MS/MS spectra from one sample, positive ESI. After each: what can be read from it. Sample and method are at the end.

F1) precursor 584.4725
83.0855 = 7 = C6H11+
85.1012 = 100 = C6H13+
87.0441 = 4
89.0596 = 40 = C4H9O2+
97.1011 = 5 = C7H13+
99.1167 = 11 = C7H15+
101.0960 = 6 = C6H13O+
111.1167 = 3
117.0908 = 29 = C6H13O2+
133.0857 = 16 = C6H13O3+
141.1635 = 15 = C10H21+
177.1115 = 8 = C8H17O4+
195.1224 = 10 = C8H19O5+
199.2045 = 4
253.1640 = 5 = C11H25O6+
257.2472 = 5 = C16H33O2+
311.2058 = 4
Identity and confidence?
Likely formula C30H62O9 ([M+NH4]+, ion C30H66NO9+). Confidence 0.99. RT 428 s.
Chance of each structure for C30H62O9 [M+NH4]+: 0.22 CCCCCCCCCCOCC(C)OCC(C)OCC(C)OCC(C)OCCOCCOCCOCCO (in silico) | 0.78 something else

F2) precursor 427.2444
81.0698 = 4 = C6H9+
95.0851 = 2 = C7H11+
97.1008 = 1 = C7H13+
109.1010 = 3 = C8H13+
121.1009 = 1 = C9H13+
127.1115 = 2 = C8H15O+
135.1167 = 1 = C10H15+
167.1041 = 20 = C8H16NaO2+
171.0042 = 3
189.0155 = 13 = C8H6NaO4+
300.9790 = 1
301.1404 = 10 = C16H22NaO4+
315.1197 = 15 = C16H20NaO5+
315.1544 = 2
427.2447 = 100 = C24H36NaO5+ (precursor)
Annotation?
Likely formula C24H36O5 ([M+Na]+, ion C24H36NaO5+). Confidence 0.97. RT 429 s.
Chance of each structure for C24H36O5 [M+Na]+: 0.08 CCCCC(CC)COC(=O)c1ccccc1C(=O)OCC(CC)CCC(C)=O (in silico) | 0.05 2-O-octanoyl 1-O-octyl benzene-1,2-dicarboxylate, CCCCCCCCOC(=O)c1ccccc1C(=O)OC(=O)CCCCCCC | 0.87 something else

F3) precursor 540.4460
83.0855 = 8 = C6H11+
85.1012 = 100 = C6H13+
89.0596 = 28
97.1011 = 5 = C7H13+
99.1168 = 9 = C7H15+
101.0959 = 6 = C6H13O+
103.0752 = 4 = C5H11O2+
111.1166 = 4 = C8H15+
117.0908 = 27 = C6H13O2+
133.0857 = 20
141.1635 = 13 = C10H21+
151.0965 = 6 = C6H15O4+
191.1272 = 4 = C9H19O4+
199.2053 = 3
209.1378 = 3
257.2466 = 4 = C16H33O2+
523.4192 = 3
Which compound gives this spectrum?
Likely formula C28H58O8 ([M+NH4]+, ion C28H62NO8+). Confidence 0.99. RT 430 s.
Chance of each structure for C28H58O8 [M+NH4]+: 0.21 CCCCCCCCCCOCC(C)OCC(C)OCC(C)OCC(C)OCCOCCOCCO (in silico) | 0.79 something else

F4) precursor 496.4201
83.0855 = 8 = C6H11+
85.1011 = 100 = C6H13+
89.0596 = 27
97.1009 = 6 = C7H13+
99.1166 = 11 = C7H15+
101.0959 = 5 = C6H13O+
111.1166 = 4
117.0908 = 29 = C6H13O2+
133.0856 = 4
139.1482 = 3
141.1634 = 11 = C10H21+
147.1014 = 6 = C7H15O3+
199.2050 = 3
257.2473 = 5 = C16H33O2+
479.3923 = 5 = C26H55O7+ loss of NH3
Best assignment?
Likely formula C26H54O7 ([M+NH4]+, ion C26H58NO7+). Confidence 0.99. RT 431 s.
Chance of each structure for C26H54O7 [M+NH4]+: 0.21 CCCCCCCCCCOCC(C)OCC(C)OCC(C)OCC(C)OCCOCCO (in silico) | 0.79 something else

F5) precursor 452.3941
83.0854 = 8 = C6H11+
85.1011 = 100 = C6H13+
89.0596 = 4
97.1011 = 7 = C7H13+
99.1166 = 9 = C7H15+
101.0958 = 4 = C6H13O+
103.0753 = 8 = C5H11O2+
111.1165 = 4
117.0908 = 27 = C6H13O2+
141.1635 = 13 = C10H21+
161.1170 = 3
199.2050 = 5 = C13H27O+
435.3659 = 9 = C24H51O6+ loss of NH3
Identity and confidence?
Likely formula C24H50O6 ([M+NH4]+, ion C24H54NO6+). Confidence 0.99. RT 434 s.
Chance of each structure for C24H50O6 [M+NH4]+: 0.07 CCCCCCCCCCOCC(C)OCC(C)OCC(C)OCC(C)OCCO (in silico) | 0.07 CCCCCCCCCCOCC(C)OCC(C)OCC(C)OCCOCCOC (in silico) | 0.86 something else

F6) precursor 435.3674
83.0854 = 8 = C6H11+
85.1012 = 100 = C6H13+
89.0598 = 11
95.0854 = 3
97.1010 = 6 = C7H13+
99.1167 = 6 = C7H15+
103.0752 = 7 = C5H11O2+
117.0908 = 20 = C6H13O2+
141.1632 = 5 = C10H21+
Identity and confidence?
Likely formula C24H50O6 ([M+H]+, ion C24H51O6+). Class: Organooxygen compounds. Confidence 0.96. RT 436 s.
Chance of each structure for C24H50O6 [M+H]+: 0.16 CCCCCCCCCCCCOCC(C)OCC(C)OCCOCCOCCO | 0.13 CCCCCCCCCCCCCCOCCOCCOCCOCCOCCO | 0.05 CCCCCCCCCCOCC(C)OCC(C)OCC(C)OCC(C)OCCO (in silico) | 0.66 something else

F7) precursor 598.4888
83.0857 = 7 = C6H11+
85.1012 = 100 = C6H13+
87.0441 = 3
89.0597 = 22
97.1010 = 5 = C7H13+
99.0804 = 3
99.1166 = 9 = C7H15+
101.0959 = 5 = C6H13O+
103.0751 = 5 = C5H11O2+
111.1167 = 4
115.0754 = 4
117.0908 = 32 = C6H13O2+
133.0857 = 15
141.1634 = 14 = C10H21+
151.0961 = 4 = C6H15O4+
191.1273 = 5 = C9H19O4+
199.2052 = 4 = C13H27O+
257.2467 = 6 = C16H33O2+
Annotation?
Likely formula C31H64O9 ([M+NH4]+, ion C31H68NO9+). Class: Organooxygen compounds. Confidence 0.91. RT 446 s.
Chance of each structure for C31H64O9 [M+NH4]+: 0.22 CCCCCCCCCCOCC(C)OCC(C)OCC(C)OCC(C)OCC(C)OCCOCCOCCO (in silico) | 0.78 something else

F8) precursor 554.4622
83.0855 = 8 = C6H11+
85.1011 = 100 = C6H13+
89.0597 = 24
97.1009 = 4 = C7H13+
99.1167 = 9 = C7H15+
101.0960 = 5 = C6H13O+
111.1167 = 3
117.0908 = 29 = C6H13O2+
141.1634 = 13 = C10H21+
147.1009 = 8 = C7H15O3+
199.2056 = 3
205.1431 = 3
257.2476 = 5 = C16H33O2+
537.4352 = 3
Which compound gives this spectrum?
Likely formula C29H60O8 ([M+NH4]+, ion C29H64NO8+). Class: Organooxygen compounds. Confidence 0.93. RT 448 s.
Chance of each structure for C29H60O8 [M+NH4]+: 0.22 CCCCCCCCCCOCC(C)OCC(C)OCC(C)OCC(C)OCC(C)OCCOCCO (in silico) | 0.78 something else

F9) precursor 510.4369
83.0856 = 15 = C6H11+
85.1011 = 100 = C6H13+
89.0595 = 6
91.9074 = 7
97.1010 = 7 = C7H13+
99.1167 = 13 = C7H15+
103.0751 = 31 = C5H11O2+
117.0908 = 33 = C6H13O2+
132.9484 = 6
139.1479 = 7 = C10H19+
141.1636 = 13 = C10H21+
161.1175 = 7 = C8H17O3+
285.2684 = 8
336.2949 = 6
361.1417 = 6
What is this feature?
Likely formula C27H56O7 ([M+NH4]+, ion C27H60NO7+). Confidence 0.94. RT 449 s.
Chance of each structure for C27H56O7 [M+NH4]+: 0.16 CCCCCCCCCCOCC(C)OCC(C)OCC(C)OCC(C)OCC(C)OCCO (in silico) | 0.03 CCCCCCCCCCOCC(C)OCC(C)OCC(C)OCC(C)OCCOCCOC (in silico) | 0.81 something else

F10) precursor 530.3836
95.0855 = 26 = C7H11+
107.0854 = 22 = C8H11+
109.1010 = 24 = C8H13+
119.0857 = 16 = C9H11+
121.1010 = 27 = C9H13+
123.1166 = 14 = C9H15+
133.1008 = 16 = C10H13+
135.1164 = 25 = C10H15+
147.1164 = 19 = C11H15+
149.1320 = 19 = C11H17+
159.1163 = 17 = C12H15+
161.1324 = 21 = C12H17+
171.1162 = 13 = C13H15+
173.1322 = 15 = C13H17+
177.1272 = 18 = C12H17O+
179.1066 = 18 = C11H15O2+
185.1322 = 48 = C14H17+
187.1477 = 21 = C14H19+
189.1273 = 22 = C13H17O+
189.1635 = 26 = C14H21+
191.1790 = 100 = C14H23+
203.1428 = 54 = C14H19O+
203.1789 = 24 = C15H23+
217.1944 = 22 = C16H25+
231.1375 = 22 = C15H19O2+
237.1481 = 13 = C14H21O3+
245.1536 = 11 = C16H21O2+
261.1852 = 12 = C17H25O2+
263.1640 = 24 = C16H23O3+
279.1949 = 19 = C17H27O3+
307.2269 = 14 = C19H31O3+
375.3039 = 41
393.3144 = 22 = C28H41O+
435.3252 = 47 = C30H43O2+ loss of C2H9NO3
453.3360 = 76 = C30H45O3+ loss of C2H7NO2
495.3440 = 21 = C32H47O4+ loss of H2O + NH3
Which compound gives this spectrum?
Ion formula C32H52NO5+; adduct and structure open. Confidence 0.98. RT 454 s.

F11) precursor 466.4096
83.0855 = 7 = C6H11+
85.1012 = 100 = C6H13+
89.0596 = 4
97.1011 = 5 = C7H13+
99.1166 = 11 = C7H15+
101.0960 = 5 = C6H13O+
117.0908 = 34 = C6H13O2+
139.1477 = 3
141.1635 = 14 = C10H21+
175.1327 = 6 = C9H19O3+
199.2052 = 4 = C13H27O+
257.2473 = 4
449.3831 = 10 = C25H53O6+ loss of NH3
What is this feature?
Likely formula C25H52O6 ([M+NH4]+, ion C25H56NO6+). Confidence 0.98. RT 455 s.
Chance of each structure for C25H52O6 [M+NH4]+: 0.19 CCCCCCCCCCOCC(C)OCC(C)OCC(C)OCC(C)OCC(C)O (in silico) | 0.04 CCCCCCCCCCOC(C)COC(C)COC(C)COC(C)COC(C)CO | 0.77 something else

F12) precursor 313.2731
81.0697 = 19 = C6H9+
83.0855 = 19 = C6H11+
85.1012 = 36 = C6H13+
94.9420 = 8
95.0855 = 33 = C7H11+
97.1010 = 7 = C7H13+
98.9822 = 7
109.1007 = 18 = C8H13+
123.1173 = 7 = C9H15+
195.7914 = 7
270.2008 = 7
313.2729 = 100 = C19H37O3+ (precursor)
Best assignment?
Ion formula C19H37O3+; adduct and structure open. Confidence 1.00. RT 464 s.

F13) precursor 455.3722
79.0544 = 32 = C6H7+
81.0699 = 34 = C6H9+
83.0491 = 4 = C5H7O+
83.0855 = 37 = C6H11+
85.0649 = 2
85.1012 = 23 = C6H13+
93.0697 = 2
95.0854 = 35 = C7H11+
97.1011 = 67 = C7H13+
107.0853 = 26 = C8H11+
109.1010 = 18 = C8H13+
123.1168 = 8 = C9H15+
125.0959 = 45
137.1316 = 3 = C10H17+
143.1064 = 10 = C8H15O2+
199.1324 = 13 = C11H19O3+
239.2367 = 13 = C16H31O+
313.2734 = 11 = C19H37O3+
315.1565 = 4
447.3478 = 2
455.3728 = 100 = C27H51O5+ (precursor)
What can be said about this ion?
Best ion formula, uncertain: C27H51O5+. This ion alone may not settle the call. Confidence 0.90. RT 467 s.

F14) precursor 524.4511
83.0855 = 8 = C6H11+
85.1011 = 100 = C6H13+
97.1010 = 6 = C7H13+
99.1167 = 10 = C7H15+
101.0959 = 6 = C6H13O+
111.1165 = 3
117.0908 = 42 = C6H13O2+
139.1476 = 3
141.1635 = 12 = C10H21+
175.1326 = 7 = C9H19O3+
199.2051 = 4
233.1731 = 3
257.2467 = 4 = C16H33O2+
507.4259 = 5 = C28H59O7+ loss of NH3
Identity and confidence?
Likely formula C28H58O7 ([M+NH4]+, ion C28H62NO7+). Confidence 0.98. RT 468 s.
Chance of each structure for C28H58O7 [M+NH4]+: 0.22 CCCCCCCCCCOCC(C)OCC(C)OCC(C)OCC(C)OCC(C)OCC(C)O (in silico) | 0.78 something else

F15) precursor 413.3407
79.0543 = 8 = C6H7+
81.0699 = 60 = C6H9+
83.0854 = 13 = C6H11+
85.1010 = 17 = C6H13+
93.0698 = 20 = C7H9+
95.0854 = 40 = C7H11+
97.1011 = 8 = C7H13+
107.0854 = 26 = C8H11+
109.1012 = 23 = C8H13+
111.1165 = 10 = C8H15+
121.1011 = 28 = C9H13+
123.1169 = 7 = C9H15+
125.1323 = 4 = C9H17+
133.1009 = 3
135.1167 = 100 = C10H15+
137.1319 = 4
149.1324 = 26 = C11H17+
163.1480 = 48 = C12H19+
177.1633 = 23 = C13H21+
191.1787 = 8 = C14H23+
205.1932 = 4
238.7787 = 3
275.2728 = 76 = C20H35+
287.0672 = 3
336.6823 = 3
350.0516 = 3
385.3467 = 9 = C27H45O+ loss of CO
413.3413 = 16 = C28H45O2+ (precursor)
Annotation?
Ion formula C28H45O2+; adduct and structure open. Confidence 0.96. RT 475 s.

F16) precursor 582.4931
83.0855 = 9 = C6H11+
85.1011 = 100 = C6H13+
97.1011 = 5 = C7H13+
99.1166 = 11 = C7H15+
101.0959 = 5 = C6H13O+
111.1166 = 4 = C8H15+
115.0755 = 3
117.0907 = 34 = C6H13O2+
141.1633 = 11 = C10H21+
175.1326 = 6 = C9H19O3+
199.2047 = 4
233.1745 = 4
257.2466 = 4
Annotation?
Likely formula C31H64O8 ([M+NH4]+, ion C31H68NO8+). Confidence 0.95. RT 481 s.
Chance of each structure for C31H64O8 [M+NH4]+: 0.19 CCCCCCCCCCOCC(C)OCC(C)OCC(C)OCC(C)OCC(C)OCC(C)OCC(C)O (in silico) | 0.81 something else

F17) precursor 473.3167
100.0822 = 3
245.1895 = 3
249.0666 = 26 = C13H14O3P+
305.1299 = 54 = C17H22O3P+
361.1920 = 100 = C21H30O3P+
417.2534 = 24 = C25H38O3P+ loss of C4H8
473.3171 = 8 = C29H46O3P+ (precursor)
Best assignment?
Likely formula C29H45O3P ([M+H]+, ion C29H46O3P+). Confidence 0.92. RT 498 s.
Chance of each structure for C29H45O3P [M+H]+: 0.25 CC(C)(C)c1ccc(OP(C)(=O)Oc2ccc(C(C)(C)C)cc2C(C)(C)C)c(C(C)(C)C)c1 | 0.14 bis(2,4-ditert-butylphenyl) methyl phosphite, COP(Oc1ccc(C(C)(C)C)cc1C(C)(C)C)Oc1ccc(C(C)(C)C)cc1C(C)(C)C | 0.11 Cc1cc(C(C)(C)C)c(OP(O)Oc2ccc(C(C)(C)C)cc2C(C)(C)C)c(C(C)(C)C)c1 | 0.50 something else

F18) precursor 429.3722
81.0698 = 9 = C6H9+
83.0856 = 2 = C6H11+
85.1011 = 2 = C6H13+
93.0697 = 4 = C7H9+
95.0852 = 12 = C7H11+
97.1012 = 3 = C7H13+
105.0694 = 3 = C8H9+
107.0855 = 2 = C8H11+
109.1013 = 5 = C8H13+
119.0858 = 3 = C9H11+
121.1010 = 2 = C9H13+
123.1165 = 5 = C9H15+
125.0592 = 3 = C7H9O2+
135.1164 = 3 = C10H15+
137.1321 = 2 = C10H17+
145.1008 = 3 = C11H13+
147.1160 = 3 = C11H15+
157.1004 = 5 = C12H13+
159.1158 = 5 = C12H15+
163.1468 = 2
175.1115 = 7 = C12H15O+
185.1320 = 3 = C14H17+
201.1258 = 3
239.1797 = 3
393.3503 = 5 = C29H45+ loss of 2 H2O
411.3625 = 13 = C29H47O+ loss of H2O
429.3718 = 100 = C29H49O2+ (precursor)
Identity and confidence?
Likely formula C29H48O2 ([M+H]+, ion C29H49O2+). Confidence 0.93. RT 508 s.
Chance of each structure for C29H48O2 [M+H]+: 0.46 CCC(CCC(C)C1CCC2C3C(=O)C=C4CC(O)CCC4(C)C3CCC12C)C(C)C | 0.08 Stigmastane-3,6-dione, CCC(CCC(C)C1CCC2C3CC(=O)C4CC(=O)CCC4(C)C3CCC12C)C(C)C | 0.04 CCC(CCC(C)C1CCC2C3C(C=O)=C4CC(O)CCC4(C)C3CCC12C)C(C)C | 0.03 CCC(CCC(C)C1CCC2C3C(=O)C(=O)C4CCCCC4(C)C3CCC12C)C(C)C | 0.39 something else

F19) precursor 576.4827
81.0699 = 5 = C6H9+
83.0856 = 14 = C6H11+
93.0696 = 7 = C7H9+
107.0853 = 13 = C8H11+
109.1009 = 9 = C8H13+
121.1007 = 3
123.1162 = 3
139.1479 = 5 = C10H19+
149.1322 = 39 = C11H17+
167.1428 = 100 = C11H19O+
Identity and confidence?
Precursor ion composition C32H66NO7+; no structure assigned. RT 521 s.

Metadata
Species named by the depositors: Homo sapiens
Instrument: Q Exactive
Setting: house
Extract: ethanol
Material: surface swab
Project: Homechem LCMS data
